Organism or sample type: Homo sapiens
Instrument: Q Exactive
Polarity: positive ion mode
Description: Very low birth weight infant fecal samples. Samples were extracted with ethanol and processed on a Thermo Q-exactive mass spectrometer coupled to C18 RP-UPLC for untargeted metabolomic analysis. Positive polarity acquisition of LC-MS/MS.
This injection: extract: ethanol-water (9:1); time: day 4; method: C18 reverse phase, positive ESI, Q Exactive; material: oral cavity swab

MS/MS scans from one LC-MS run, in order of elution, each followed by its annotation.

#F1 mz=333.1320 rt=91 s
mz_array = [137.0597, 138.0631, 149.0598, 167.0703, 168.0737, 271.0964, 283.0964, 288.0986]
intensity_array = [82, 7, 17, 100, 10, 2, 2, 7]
ann = ["C8H9O2+ loss of C10H12O4", "", "", "C9H11O3+ loss of C9H10O3", "", "", "", ""]
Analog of Epiafzelechin Trimethyl Ether (COc1ccc(C2Oc3cc(OC)cc(OC)c3CC2O)cc1); mass difference +15.9949, +O. (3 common, 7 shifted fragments) Likely C18H20O6, observed as [M+H]+. The link is tentative.

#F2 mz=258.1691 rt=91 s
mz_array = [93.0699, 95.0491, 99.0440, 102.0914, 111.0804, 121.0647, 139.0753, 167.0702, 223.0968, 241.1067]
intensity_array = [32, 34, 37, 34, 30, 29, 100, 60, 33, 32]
ann = ["C7H9+ loss of C6H15NO4", "C6H7O+ loss of C7H17NO3", "C5H7O2+ loss of C8H17NO2", "", "C7H11O+ loss of C6H13NO3", "C8H9O+ loss of C5H15NO3", "C8H11O2+ loss of C5H13NO2", "", "", ""]
Ion formula C13H24NO4+; adduct and structure open.

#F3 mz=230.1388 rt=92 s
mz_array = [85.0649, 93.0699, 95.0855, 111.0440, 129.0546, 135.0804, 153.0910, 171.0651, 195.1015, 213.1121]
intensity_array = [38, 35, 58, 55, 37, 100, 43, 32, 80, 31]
ann = ["C5H9O+ loss of C6H11NO3", "C7H9+ loss of C4H11NO4", "C7H11+ loss of C4H9NO4", "C6H7O2+ loss of C5H13NO2", "C6H9O3+ loss of C5H11NO", "", "C9H13O2+ loss of C2H7NO2", "C8H11O4+ loss of C3H9N", "C11H15O3+ loss of H2O + NH3", "C11H17O4+ loss of NH3"]
Likely formula C11H16O4 ([M+NH4]+, ion C11H20NO4+).

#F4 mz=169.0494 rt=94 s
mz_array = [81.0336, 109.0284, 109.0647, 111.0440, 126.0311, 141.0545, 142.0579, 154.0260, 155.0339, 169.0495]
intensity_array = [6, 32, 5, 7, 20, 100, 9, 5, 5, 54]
ann = ["C5H5O+ loss of C3H4O3", "C6H5O2+ loss of C2H4O2", "", "C6H7O2+ loss of C2H2O2", "C6H6O3+•", "C7H9O3+ loss of CO", "", "", "C7H7O4+ loss of CH2", "C8H9O4+ (precursor)"]
Ion formula C8H9O4+; adduct and structure open.

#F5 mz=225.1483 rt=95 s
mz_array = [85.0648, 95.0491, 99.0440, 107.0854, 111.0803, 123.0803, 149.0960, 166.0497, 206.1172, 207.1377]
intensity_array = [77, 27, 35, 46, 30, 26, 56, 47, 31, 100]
ann = ["C5H9O+ loss of C8H12O2", "C6H7O+ loss of C7H14O2", "C5H7O2+ loss of C8H14O", "C8H11+ loss of C5H10O3", "C7H11O+ loss of C6H10O2", "", "C10H13O+ loss of C3H8O2", "", "", "C13H19O2+ loss of H2O"]
Ion formula C13H21O3+; adduct and structure open.

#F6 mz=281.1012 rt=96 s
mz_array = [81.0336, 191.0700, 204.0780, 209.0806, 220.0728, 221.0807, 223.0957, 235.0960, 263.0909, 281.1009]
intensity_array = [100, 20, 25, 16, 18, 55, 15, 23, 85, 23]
ann = ["C5H5O+", "C11H11O3+ loss of C3H6O3", "C12H12O3+•", "C11H13O4+ loss of C3H4O2", "C12H12O4+•", "C12H13O4+ loss of C2H4O2", "C12H15O4+ loss of C2H2O2", "C13H15O4+ loss of CH2O2", "C14H15O5+ loss of H2O", "C14H17O6+ (precursor)"]
Ion formula C14H17O6+; adduct and structure open.

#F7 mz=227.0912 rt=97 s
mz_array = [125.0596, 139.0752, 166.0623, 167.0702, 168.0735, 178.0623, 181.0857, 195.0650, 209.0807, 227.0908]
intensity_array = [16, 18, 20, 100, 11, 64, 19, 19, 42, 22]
ann = ["C7H9O2+ loss of C4H6O3", "C8H11O2+ loss of C3H4O3", "C9H10O3+•", "C9H11O3+ loss of C2H4O2", "", "C10H10O3+•", "C10H13O3+ loss of CH2O2", "C10H11O4+ loss of CH4O", "C11H13O4+ loss of H2O", "C11H15O5+ (precursor)"]
Ion formula C11H15O5+; adduct and structure open.

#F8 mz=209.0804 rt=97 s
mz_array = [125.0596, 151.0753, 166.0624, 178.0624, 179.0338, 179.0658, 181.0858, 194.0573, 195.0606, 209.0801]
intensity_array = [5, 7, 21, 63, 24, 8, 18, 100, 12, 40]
ann = ["C7H9O2+ loss of C4H4O2", "C9H11O2+ loss of C2H2O2", "C9H10O3+•", "C10H10O3+•", "C9H7O4+ loss of C2H6", "", "C10H13O3+ loss of CO", "C10H10O4+•", "", "C11H13O4+ (precursor)"]
Ion formula C11H13O4+; adduct and structure open.

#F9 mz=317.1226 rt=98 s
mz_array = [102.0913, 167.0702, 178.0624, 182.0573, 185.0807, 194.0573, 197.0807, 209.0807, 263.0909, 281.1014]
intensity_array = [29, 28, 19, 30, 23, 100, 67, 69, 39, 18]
ann = ["", "C9H11O3+ loss of C5H10O5", "C10H10O3+•", "C9H10O4+•", "C9H13O4+ loss of C5H8O4", "C10H10O4+•", "C10H13O4+ loss of C4H8O4", "C11H13O4+ loss of C3H8O4", "C14H15O5+ loss of 3 H2O", "C14H17O6+ loss of 2 H2O"]
Likely formula C14H20O8 ([M+H]+, ion C14H21O8+).

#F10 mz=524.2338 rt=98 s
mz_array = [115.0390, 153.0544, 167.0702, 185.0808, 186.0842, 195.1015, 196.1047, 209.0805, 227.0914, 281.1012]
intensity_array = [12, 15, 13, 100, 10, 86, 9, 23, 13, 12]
ann = ["C5H7O3+", "C8H9O3+", "C9H11O3+", "C9H13O4+", "", "C11H15O3+", "", "C11H13O4+", "C11H15O5+", "C14H17O6+"]
Likely formula C22H34O13 ([M+NH4]+, ion C22H38NO13+). Class: Organooxygen compounds.

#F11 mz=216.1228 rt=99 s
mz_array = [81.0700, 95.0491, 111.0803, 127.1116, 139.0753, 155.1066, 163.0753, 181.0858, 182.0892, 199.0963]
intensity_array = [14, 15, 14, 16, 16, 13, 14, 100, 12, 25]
ann = ["C6H9+ loss of C4H9NO4", "C6H7O+ loss of C4H11NO3", "C7H11O+ loss of C3H7NO3", "C8H15O+ loss of C2H3NO3", "C8H11O2+ loss of C2H7NO2", "C9H15O2+ loss of CH3NO2", "C10H11O2+ loss of 2 H2O + NH3", "C10H13O3+ loss of H2O + NH3", "", "C10H15O4+ loss of NH3"]
Likely formula C10H14O4 ([M+NH4]+, ion C10H18NO4+).
Possible structures for C10H14O4 [M+NH4]+ (probability): 0.15 1-(2-methyl-5-oxooxolan-2-yl)pentane-1,4-dione, CC(=O)CCC(=O)C1(C)CCC(=O)O1; 0.03 5-methyl-5-[(5-oxooxolan-2-yl)methyl]oxolan-2-one, CC1(CC2CCC(=O)O2)CCC(=O)O1; 0.82 other

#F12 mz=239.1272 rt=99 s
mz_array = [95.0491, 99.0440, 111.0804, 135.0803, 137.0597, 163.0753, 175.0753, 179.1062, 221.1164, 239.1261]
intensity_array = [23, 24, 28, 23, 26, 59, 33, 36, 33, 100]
ann = ["C6H7O+ loss of C7H12O3", "C5H7O2+ loss of C8H12O2", "C7H11O+ loss of C6H8O3", "", "C8H9O2+ loss of C5H10O2", "C10H11O2+ loss of C3H8O2", "C11H11O2+ loss of C2H8O2", "C11H15O2+ loss of C2H4O2", "C13H17O3+ loss of H2O", "C13H19O4+ (precursor)"]
Ion formula C13H19O4+; adduct and structure open.

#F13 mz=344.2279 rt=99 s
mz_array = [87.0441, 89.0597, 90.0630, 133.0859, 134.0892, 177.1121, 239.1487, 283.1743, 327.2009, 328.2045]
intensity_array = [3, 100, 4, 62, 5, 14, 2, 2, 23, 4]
ann = ["", "C4H9O2+ (piece *CCOCCO)", "", "", "", "C8H17O4+ (piece *CCOCCOCCOCCO)", "", "", "C14H31O8+ loss of NH3", ""]
C14H30O8, seen as [M+NH4]+; assigned to heptaethylene glycol, OCCOCCOCCOCCOCCOCCOCCO. Class: Organooxygen compounds.
Possible structures for C14H30O8 [M+NH4]+ (probability): 0.96 heptaethylene glycol, OCCOCCOCCOCCOCCOCCOCCO; 0.04 other

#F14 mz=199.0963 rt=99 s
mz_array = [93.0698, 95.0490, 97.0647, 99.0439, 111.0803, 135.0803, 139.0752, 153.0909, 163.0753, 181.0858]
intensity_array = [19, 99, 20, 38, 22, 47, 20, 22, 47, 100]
ann = ["C7H9+ loss of C3H6O4", "C6H7O+ loss of C4H8O3", "C6H9O+ loss of C4H6O3", "C5H7O2+ loss of C5H8O2", "C7H11O+ loss of C3H4O3", "", "C8H11O2+ loss of C2H4O2", "C9H13O2+ loss of CH2O2", "C10H11O2+ loss of 2 H2O", "C10H13O3+ loss of H2O"]
Ion formula C10H15O4+; adduct and structure open.

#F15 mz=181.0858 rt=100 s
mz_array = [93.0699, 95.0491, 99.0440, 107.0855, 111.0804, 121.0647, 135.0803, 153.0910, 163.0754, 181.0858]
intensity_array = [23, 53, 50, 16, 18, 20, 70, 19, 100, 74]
ann = ["C7H9+ loss of C3H4O3", "C6H7O+ loss of C4H6O2", "C5H7O2+ loss of C5H6O", "C8H11+ loss of C2H2O3", "C7H11O+ loss of C3H2O2", "C8H9O+ loss of C2H4O2", "", "C9H13O2+ loss of CO", "C10H11O2+ loss of H2O", "C10H13O3+ (precursor)"]
Ion formula C10H13O3+; adduct and structure open.

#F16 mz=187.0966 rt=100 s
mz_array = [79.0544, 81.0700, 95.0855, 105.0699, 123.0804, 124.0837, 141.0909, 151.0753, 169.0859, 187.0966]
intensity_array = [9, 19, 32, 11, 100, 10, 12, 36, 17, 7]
ann = ["C6H7+ loss of C3H8O4", "C6H9+ loss of C3H6O4", "C7H11+ loss of C2H4O4", "C8H9+ loss of CH6O4", "", "", "C8H13O2+ loss of CH2O2", "C9H11O2+ loss of 2 H2O", "C9H13O3+ loss of H2O", "C9H15O4+ (precursor)"]
Ion formula C9H15O4+; adduct and structure open.

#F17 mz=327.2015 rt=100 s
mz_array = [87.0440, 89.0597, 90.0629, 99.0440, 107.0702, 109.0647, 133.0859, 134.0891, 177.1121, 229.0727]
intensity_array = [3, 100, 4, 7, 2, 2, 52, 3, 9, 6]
ann = ["", "C4H9O2+ (piece *CCOCCO)", "", "C5H7O2+", "", "", "", "", "C8H17O4+ (piece *CCOCCOCCOCCO)", ""]
C14H30O8, seen as [M+H]+; assigned to heptaethylene glycol, OCCOCCOCCOCCOCCOCCOCCO. Class: Organooxygen compounds.
Possible structures for C14H30O8 [M+H]+ (probability): 0.98 heptaethylene glycol, OCCOCCOCCOCCOCCOCCOCCO; 0.02 other

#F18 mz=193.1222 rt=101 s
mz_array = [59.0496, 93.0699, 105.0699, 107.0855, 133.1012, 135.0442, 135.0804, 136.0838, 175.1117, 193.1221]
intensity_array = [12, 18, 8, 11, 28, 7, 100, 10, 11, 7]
ann = ["C3H7O+ loss of C9H10O", "C7H9+ loss of C5H8O2", "C8H9+ loss of C4H8O2", "C8H11+ loss of C4H6O2", "", "C8H7O2+ loss of C4H10", "", "", "C12H15O+ loss of H2O", "C12H17O2+ (precursor)"]
Ion formula C12H17O2+; adduct and structure open.

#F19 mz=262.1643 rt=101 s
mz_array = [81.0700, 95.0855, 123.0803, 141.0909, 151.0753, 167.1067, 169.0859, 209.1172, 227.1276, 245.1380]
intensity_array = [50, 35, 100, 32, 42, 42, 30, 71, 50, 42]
ann = ["C6H9+ loss of C6H15NO5", "C7H11+ loss of C5H13NO5", "", "C8H13O2+ loss of C4H11NO3", "C9H11O2+ loss of C3H13NO3", "C10H15O2+ loss of C2H9NO3", "C9H13O3+ loss of C3H11NO2", "C12H17O3+ loss of 2 H2O + NH3", "C12H19O4+ loss of H2O + NH3", "C12H21O5+ loss of NH3"]
Likely formula C12H20O5 ([M+NH4]+, ion C12H24NO5+).

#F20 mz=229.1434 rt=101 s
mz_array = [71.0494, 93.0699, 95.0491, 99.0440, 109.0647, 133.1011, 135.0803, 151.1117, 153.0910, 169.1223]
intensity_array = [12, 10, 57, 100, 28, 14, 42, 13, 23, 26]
ann = ["C4H7O+ loss of C8H14O3", "C7H9+ loss of C5H12O4", "C6H7O+ loss of C6H14O3", "C5H7O2+ loss of C7H14O2", "C7H9O+ loss of C5H12O3", "", "", "C10H15O+ loss of C2H6O3", "C9H13O2+ loss of C3H8O2", "C10H17O2+ loss of C2H4O2"]
Likely formula C12H20O4 ([M+H]+, ion C12H21O4+).

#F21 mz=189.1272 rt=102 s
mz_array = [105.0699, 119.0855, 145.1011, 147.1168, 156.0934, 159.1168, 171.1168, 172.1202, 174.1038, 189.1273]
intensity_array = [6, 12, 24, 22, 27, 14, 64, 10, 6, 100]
ann = ["C8H9+ loss of C5H8O", "C9H11+ loss of C4H6O", "C11H13+ loss of C2H4O", "C11H15+ loss of C2H2O", "C12H12+•", "C12H15+ loss of CH2O", "C13H15+ loss of H2O", "", "", "C13H17O+ (precursor)"]
Ion formula C13H17O+; adduct and structure open.

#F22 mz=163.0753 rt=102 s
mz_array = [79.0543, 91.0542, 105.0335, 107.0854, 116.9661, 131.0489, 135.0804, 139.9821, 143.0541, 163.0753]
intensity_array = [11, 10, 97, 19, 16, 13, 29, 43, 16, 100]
ann = ["C6H7+ loss of C4H4O2", "C7H7+ loss of C3H4O2", "C7H5O+ loss of C3H6O", "C8H11+ loss of C2O2", "", "C9H7O+ loss of CH4O", "", "", "", "C10H11O2+ (precursor)"]
Likely formula C10H10O2 ([M+H]+, ion C10H11O2+).
Possible structures for C10H10O2 [M+H]+ (probability): 0.25 Benzoylacetone, CC(=O)CC(=O)c1ccccc1; 0.12 Allyl benzoate, C=CCOC(=O)c1ccccc1; 0.04 7-methyl-7,8-dihydrochromen-2-one, CC1C=Cc2ccc(=O)oc2C1; 0.59 other

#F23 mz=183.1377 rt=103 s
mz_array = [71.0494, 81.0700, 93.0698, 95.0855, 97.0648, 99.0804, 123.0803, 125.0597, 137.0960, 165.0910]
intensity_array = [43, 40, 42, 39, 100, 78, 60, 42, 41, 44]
ann = ["C4H7O+ loss of C7H12O", "C6H9+ loss of C5H10O2", "C7H9+ loss of C4H10O2", "C7H11+ loss of C4H8O2", "C6H9O+ loss of C5H10O", "C6H11O+ loss of C5H8O", "", "C7H9O2+ loss of C4H10", "C9H13O+ loss of C2H6O", ""]
Ion formula C11H19O2+; adduct and structure open.

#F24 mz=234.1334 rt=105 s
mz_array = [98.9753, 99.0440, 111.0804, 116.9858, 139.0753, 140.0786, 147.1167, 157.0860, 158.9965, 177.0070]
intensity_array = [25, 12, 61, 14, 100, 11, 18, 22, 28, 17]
ann = ["", "C5H7O2+ loss of C5H13NO3", "C7H11O+ loss of C3H9NO4", "", "C8H11O2+ loss of C2H9NO3", "", "", "C8H13O3+ loss of C2H7NO2", "", ""]
Likely formula C10H16O5 ([M+NH4]+, ion C10H20NO5+).

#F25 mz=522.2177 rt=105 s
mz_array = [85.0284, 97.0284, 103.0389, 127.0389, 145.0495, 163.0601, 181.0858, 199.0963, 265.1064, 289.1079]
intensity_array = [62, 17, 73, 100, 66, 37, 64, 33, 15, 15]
ann = ["C4H5O2+", "C5H5O2+", "C4H7O3+", "C6H7O3+", "C6H9O4+", "C6H11O5+", "C10H13O3+", "C10H15O4+", "C14H17O5+", ""]
Likely formula C22H32O13 ([M+NH4]+, ion C22H36NO13+).

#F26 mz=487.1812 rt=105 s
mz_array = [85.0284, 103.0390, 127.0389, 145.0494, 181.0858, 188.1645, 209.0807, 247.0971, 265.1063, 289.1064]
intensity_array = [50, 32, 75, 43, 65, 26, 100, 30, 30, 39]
ann = ["C4H5O2+", "C4H7O3+", "C6H7O3+", "C6H9O4+", "C10H13O3+", "", "C11H13O4+", "C14H15O4+", "C14H17O5+", "C16H17O5+ loss of C6H14O7"]
Ion formula C22H31O12+; adduct and structure open.

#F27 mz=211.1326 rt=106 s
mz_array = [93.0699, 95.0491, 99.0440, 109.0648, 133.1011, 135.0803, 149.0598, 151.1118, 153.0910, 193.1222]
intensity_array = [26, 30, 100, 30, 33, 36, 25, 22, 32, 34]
ann = ["C7H9+ loss of C5H10O3", "C6H7O+ loss of C6H12O2", "C5H7O2+ loss of C7H12O", "C7H9O+ loss of C5H10O2", "", "", "C9H9O2+ loss of C3H10O", "C10H15O+ loss of C2H4O2", "C9H13O2+ loss of C3H6O", "C12H17O2+ loss of H2O"]
Ion formula C12H19O3+; adduct and structure open.

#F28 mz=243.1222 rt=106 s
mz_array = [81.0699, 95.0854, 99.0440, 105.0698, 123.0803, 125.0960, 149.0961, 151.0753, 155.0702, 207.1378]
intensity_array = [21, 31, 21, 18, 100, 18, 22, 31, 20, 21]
ann = ["C6H9+ loss of C6H10O5", "C7H11+ loss of C5H8O5", "C5H7O2+ loss of C7H12O3", "C8H9+ loss of C4H10O5", "", "", "C10H13O+ loss of C2H6O4", "C9H11O2+ loss of C3H8O3", "C8H11O3+ loss of C4H8O2", ""]
Ion formula C12H19O5+; adduct and structure open.

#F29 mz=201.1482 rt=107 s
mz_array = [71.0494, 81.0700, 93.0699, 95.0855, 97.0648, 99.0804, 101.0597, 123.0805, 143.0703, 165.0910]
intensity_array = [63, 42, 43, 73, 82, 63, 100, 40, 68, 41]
ann = ["C4H7O+ loss of C7H14O2", "C6H9+ loss of C5H12O3", "C7H9+ loss of C4H12O3", "C7H11+ loss of C4H10O3", "C6H9O+ loss of C5H12O2", "C6H11O+ loss of C5H10O2", "C5H9O2+ loss of C6H12O", "", "C7H11O3+ loss of C4H10", ""]
Likely formula C11H20O3 ([M+H]+, ion C11H21O3+).

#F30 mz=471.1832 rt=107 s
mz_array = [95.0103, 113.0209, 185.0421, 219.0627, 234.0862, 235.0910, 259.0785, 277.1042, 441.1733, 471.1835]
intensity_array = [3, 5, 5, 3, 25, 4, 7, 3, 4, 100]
ann = ["C3H4NaO2+", "C3H6NaO3+", "C6H10NaO5+", "C10H12NaO4+", "C11H15NaO4+•", "", "C9H16NaO7+", "C13H18NaO5+ loss of C7H14O6", "C19H30NaO10+ loss of CH2O", "C20H32NaO11+ (precursor)"]
Likely formula C20H32O11 ([M+Na]+, ion C20H32NaO11+). Class: Benzene and substituted derivatives.
Possible structures for C20H32O11 [M+Na]+ (probability): 0.19 COc1cc(CCCO)cc(OC)c1OC(CO)COC1OC(CO)C(O)C(O)C1O (in silico); 0.13 COc1cc(OC(CO)COC2OC(CO)C(O)C(O)C2O)c(OC)cc1CCCO; 0.68 other
